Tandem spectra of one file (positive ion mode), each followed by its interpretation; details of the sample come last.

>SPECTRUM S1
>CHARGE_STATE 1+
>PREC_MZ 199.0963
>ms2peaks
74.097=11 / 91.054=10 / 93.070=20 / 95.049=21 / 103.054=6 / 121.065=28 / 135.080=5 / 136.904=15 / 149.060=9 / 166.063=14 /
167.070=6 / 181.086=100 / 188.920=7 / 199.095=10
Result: Main product ions: 181.086 C10H13O3+, 149.060 C9H9O2+, 121.065 C8H9O+, 95.049 C6H7O+, 93.070 C7H9+, 91.054 C7H7+. Likely formula C10H14O4 ([M+H]+, ion C10H15O4+). (p = 0.88). Elutes at 1.2 min.

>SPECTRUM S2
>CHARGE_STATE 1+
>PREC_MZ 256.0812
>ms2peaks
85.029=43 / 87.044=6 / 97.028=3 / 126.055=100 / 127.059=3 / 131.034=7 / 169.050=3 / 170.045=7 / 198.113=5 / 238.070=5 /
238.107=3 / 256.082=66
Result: Fragment formulas: 238.070 C11H12NO5+, 170.045 C7H8NO4+, 131.034 C5H7O4+, 126.055 C6H8NO2+, 87.044 C4H7O2+, 85.029 C4H5O2+. Ion formula C11H14NO6+; adduct and structure open. (p = 0.99). Elutes at 0.4 min.
Structure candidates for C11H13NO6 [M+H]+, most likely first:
- Diroximel, COC(=O)C=CC(=O)OCCN1C(=O)CCC1=O: 35%
- 2-(3-hydroxy-2-methyl-4-oxo-1-pyridinyl)pentanedioic acid, Cc1c(O)c(=O)ccn1C(CCC(=O)O)C(=O)O: 20%
- none of these: 45%

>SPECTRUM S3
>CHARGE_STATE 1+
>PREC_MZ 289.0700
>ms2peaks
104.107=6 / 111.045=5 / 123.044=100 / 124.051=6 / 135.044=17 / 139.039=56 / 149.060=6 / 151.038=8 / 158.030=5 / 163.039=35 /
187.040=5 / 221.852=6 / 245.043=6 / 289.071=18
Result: Main product ions: 163.039 C9H7O3+, 139.039 C7H7O3+, 135.044 C8H7O2+, 123.044 C7H7O2+. Likely formula C15H12O6 ([M+H]+, ion C15H13O6+). (p = 0.95). Elutes at 1.4 min.
Structure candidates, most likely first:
- O=C1Cc2c(O)cc(O)cc2OC1c1ccc(O)c(O)c1 as [M+H]+: 11%
- Leucocyanidin, Oc1cc(O)c2c(c1)OC(c1ccc(O)c(O)c1)C(O)C2O as [M+H-H2O]+: 6%
- none of these: 83%

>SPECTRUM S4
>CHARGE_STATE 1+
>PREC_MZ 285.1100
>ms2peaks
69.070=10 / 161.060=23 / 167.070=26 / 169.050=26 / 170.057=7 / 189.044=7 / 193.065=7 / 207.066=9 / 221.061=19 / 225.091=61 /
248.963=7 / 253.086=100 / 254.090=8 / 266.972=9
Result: Fragments: 253.086 C16H13O3+, 225.091 C15H13O2+, 169.050 C8H9O4+. Ion formula C17H17O4+; adduct and structure open. (p = 1.00). Elutes at 0.7 min.

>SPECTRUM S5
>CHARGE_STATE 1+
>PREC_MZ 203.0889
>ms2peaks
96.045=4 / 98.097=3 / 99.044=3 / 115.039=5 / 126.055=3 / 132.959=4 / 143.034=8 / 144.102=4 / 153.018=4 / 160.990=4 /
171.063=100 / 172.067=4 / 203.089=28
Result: Main product ions: 171.063 C6H12NaO4+, 115.039 C5H7O3+. Likely formula C7H16O5 ([M+Na]+, ion C7H16NaO5+). (p = 0.95). Elutes at 0.5 min.
Structure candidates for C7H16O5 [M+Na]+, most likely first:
- COC(CC(O)C(O)CO)OC (in silico): 7%
- COC(OC)C(O)C(O)C(C)O (in silico): 4%
- none of these: 89%

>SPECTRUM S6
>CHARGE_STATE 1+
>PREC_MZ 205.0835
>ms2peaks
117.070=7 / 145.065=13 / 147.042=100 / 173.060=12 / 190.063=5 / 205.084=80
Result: Assigned ions: 147.042 C7H8NaO2+, 145.065 C10H9O+, 117.070 C9H9+. Ion formula C10H14NaO3+; adduct and structure open. (p = 0.96). Elutes at 1.3 min.
Structure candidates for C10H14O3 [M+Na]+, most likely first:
- 2,2,6-trimethyl-7,7a-dihydro-3aH-1,3-benzodioxol-4-one, CC1=CC(=O)C2OC(C)(C)OC2C1: 8%
- 2,2-dimethyl-4,4a,8,8a-tetrahydro-1,3-benzodioxin-5-one, CC1(C)OCC2C(=O)C=CCC2O1: 5%
- 2,2,3a-trimethyl-4,7a-dihydro-1,3-benzodioxol-5-one, CC1(C)OC2C=CC(=O)CC2(C)O1: 4%
- 2,2,7a-trimethyl-3a,4-dihydro-1,3-benzodioxol-5-one, CC1(C)OC2CC(=O)C=CC2(C)O1: 4%
- none of these: 79%

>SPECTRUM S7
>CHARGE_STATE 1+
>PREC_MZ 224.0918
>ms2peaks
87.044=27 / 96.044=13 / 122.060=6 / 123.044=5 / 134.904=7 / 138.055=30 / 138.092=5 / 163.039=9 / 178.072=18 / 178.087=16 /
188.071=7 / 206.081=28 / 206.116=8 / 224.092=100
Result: Main product ions: 206.081 C11H12NO3+, 178.087 C10H12NO2+, 138.055 C7H8NO2+, 87.044 C4H7O2+. Likely formula C11H13NO4 ([M+H]+, ion C11H14NO4+). (p = 0.77). Elutes at 0.4 min.

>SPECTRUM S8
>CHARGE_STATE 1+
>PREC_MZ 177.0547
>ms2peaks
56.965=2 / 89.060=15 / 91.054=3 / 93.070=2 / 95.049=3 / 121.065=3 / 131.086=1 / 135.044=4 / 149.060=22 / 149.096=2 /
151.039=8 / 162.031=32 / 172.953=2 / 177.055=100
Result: Assigned ions: 151.039 C8H7O3+, 149.060 C9H9O2+. Ion formula C10H9O3+; adduct and structure open. (p = 0.99). Elutes at 0.8 min.

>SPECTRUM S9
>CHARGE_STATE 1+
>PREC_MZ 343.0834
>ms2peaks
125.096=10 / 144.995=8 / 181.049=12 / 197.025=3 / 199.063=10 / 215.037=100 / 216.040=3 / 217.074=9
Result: Not annotated. Elutes at 0.8 min.

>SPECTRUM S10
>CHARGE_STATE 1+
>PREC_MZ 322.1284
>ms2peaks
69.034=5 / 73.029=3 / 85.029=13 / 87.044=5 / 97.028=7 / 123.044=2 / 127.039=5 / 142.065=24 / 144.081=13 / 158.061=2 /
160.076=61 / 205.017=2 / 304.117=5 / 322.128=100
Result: Peaks explained: 160.076 C10H10NO+, 144.081 C10H10N+, 142.065 C10H8N+, 97.028 C5H5O2+, 87.044 C4H7O2+, 85.029 C4H5O2+. Likely formula C16H19NO6 ([M+H]+, ion C16H20NO6+). (p = 0.86). Elutes at 0.4 min.

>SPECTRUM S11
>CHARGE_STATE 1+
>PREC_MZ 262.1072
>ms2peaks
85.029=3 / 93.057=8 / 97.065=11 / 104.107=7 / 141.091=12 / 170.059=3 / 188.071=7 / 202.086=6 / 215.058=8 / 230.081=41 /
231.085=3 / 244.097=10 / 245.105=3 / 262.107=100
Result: Fragment formulas: 244.097 C14H14NO3+, 230.081 C13H12NO3+, 141.091 C8H13O2+, 97.065 C6H9O+. Likely formula C14H15NO4 ([M+H]+, ion C14H16NO4+). (p = 0.73). Elutes at 0.4 min.

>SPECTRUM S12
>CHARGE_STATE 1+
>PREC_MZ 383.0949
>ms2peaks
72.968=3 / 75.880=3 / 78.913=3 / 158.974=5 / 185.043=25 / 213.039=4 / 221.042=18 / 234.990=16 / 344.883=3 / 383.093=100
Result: Fragments: 221.042 C9H10NaO5+, 213.039 C9H9O6+, 185.043 C6H10NaO5+. Ion formula C15H20NaO10+; adduct and structure open. (p = 0.94). Elutes at 0.7 min.
Structure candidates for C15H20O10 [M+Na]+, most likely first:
- Glucosyringic acid, COc1cc(C(=O)O)cc(OC)c1OC1OC(CO)C(O)C(O)C1O: 11%
- Benzoic acid + 1O, 2MeO, O-Hex, COc1cc(C(=O)OC2OC(CO)C(O)C(O)C2O)cc(OC)c1O: 5%
- COc1cc(C(=O)OC2C(O)C(O)C(O)C(O)C2O)cc(OC)c1O: 5%
- COc1cc(C(=O)OC2OC(CO)C(O)C(O)C2O)cc(O)c1OC: 4%
- COc1cc(C(=O)O)cc(CO)c1OC1OC(CO)C(O)C(O)C1O: 4%
- none of these: 71%

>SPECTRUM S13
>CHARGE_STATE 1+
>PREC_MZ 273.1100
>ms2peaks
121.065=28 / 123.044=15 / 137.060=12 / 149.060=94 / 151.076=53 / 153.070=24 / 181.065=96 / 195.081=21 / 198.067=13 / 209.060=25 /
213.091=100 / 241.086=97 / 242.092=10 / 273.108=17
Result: Likely formula C16H16O4 ([M+H]+, ion C16H17O4+). (p = 0.94). Elutes at 0.7 min.
Structure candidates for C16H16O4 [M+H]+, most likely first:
- 3,3'-dimethoxystilbene-4,4'-diol, COc1cc(C=Cc2ccc(O)c(OC)c2)ccc1O: 9%
- COc1ccc(C=Cc2ccc(OC)c(O)c2)cc1O: 7%
- none of these: 84%

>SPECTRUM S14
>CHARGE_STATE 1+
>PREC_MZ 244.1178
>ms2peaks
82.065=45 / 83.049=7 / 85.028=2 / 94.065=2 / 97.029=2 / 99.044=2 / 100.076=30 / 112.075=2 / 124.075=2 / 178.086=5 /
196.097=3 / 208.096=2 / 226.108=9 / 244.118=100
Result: Fragments: 100.076 C5H10NO+, 82.065 C5H8N+. Ion formula C11H18NO5+; adduct and structure open. (p = 1.00). Elutes at 0.7 min.

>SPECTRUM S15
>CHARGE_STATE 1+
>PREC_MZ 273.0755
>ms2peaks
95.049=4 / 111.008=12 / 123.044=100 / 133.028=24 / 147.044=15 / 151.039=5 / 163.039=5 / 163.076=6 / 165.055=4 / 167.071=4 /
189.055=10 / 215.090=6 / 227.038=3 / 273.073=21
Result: Assigned ions: 147.044 C9H7O2+, 133.028 C8H5O2+, 123.044 C7H7O2+, 111.008 C5H3O3+. Ion formula C15H13O5+; adduct and structure open. (p = 1.00). Elutes at 1.3 min.

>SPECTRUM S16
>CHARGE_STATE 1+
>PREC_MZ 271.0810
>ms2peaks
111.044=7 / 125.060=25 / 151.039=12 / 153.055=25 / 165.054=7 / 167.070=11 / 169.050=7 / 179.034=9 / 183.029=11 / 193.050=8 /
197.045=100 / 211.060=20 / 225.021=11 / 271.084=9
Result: Fragments: 211.060 C10H11O5+, 197.045 C9H9O5+, 153.055 C8H9O3+, 125.060 C7H9O2+. Ion formula C12H15O7+; adduct and structure open. (p = 1.00). Elutes at 1.2 min.

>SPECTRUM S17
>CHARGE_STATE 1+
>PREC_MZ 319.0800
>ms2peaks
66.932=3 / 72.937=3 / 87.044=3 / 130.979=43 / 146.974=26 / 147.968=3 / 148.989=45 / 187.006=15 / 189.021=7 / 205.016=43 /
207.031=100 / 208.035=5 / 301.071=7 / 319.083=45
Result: Unassigned. Elutes at 0.6 min.

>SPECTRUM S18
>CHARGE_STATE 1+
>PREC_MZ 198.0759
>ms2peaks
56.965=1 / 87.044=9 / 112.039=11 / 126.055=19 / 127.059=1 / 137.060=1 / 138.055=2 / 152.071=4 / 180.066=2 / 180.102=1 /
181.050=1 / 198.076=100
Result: Fragments: 126.055 C6H8NO2+, 112.039 C5H6NO2+, 87.044 C4H7O2+. Ion formula C9H12NO4+; adduct and structure open. (p = 0.99). Elutes at 0.4 min.

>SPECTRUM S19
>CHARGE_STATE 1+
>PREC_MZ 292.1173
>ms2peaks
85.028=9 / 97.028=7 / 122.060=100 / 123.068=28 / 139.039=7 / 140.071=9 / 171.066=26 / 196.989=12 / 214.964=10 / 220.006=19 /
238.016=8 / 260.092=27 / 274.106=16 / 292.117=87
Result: Best ion formula, uncertain: C15H18NO5+. Possibly formed in the source. (p = 0.88). Elutes at 0.4 min.

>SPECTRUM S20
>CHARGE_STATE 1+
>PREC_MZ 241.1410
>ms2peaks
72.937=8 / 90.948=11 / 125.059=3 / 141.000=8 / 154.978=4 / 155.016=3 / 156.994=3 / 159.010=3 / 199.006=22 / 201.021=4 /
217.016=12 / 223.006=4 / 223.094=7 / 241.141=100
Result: Unknown. Elutes at 1.4 min.

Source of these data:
MS platform: Q Exactive
Study design: Study assesses how swabs used for collecting fecal samples affect LC-MS metabolomics. Swab types S1, S2 and S3 were extracted with water, ethanol or methanol at different concentrations, alongside swab-free blanks and fecal dilution series.
Run details: run type: blank; method: C18 RP-UHPLC Q Exactive positive
Study: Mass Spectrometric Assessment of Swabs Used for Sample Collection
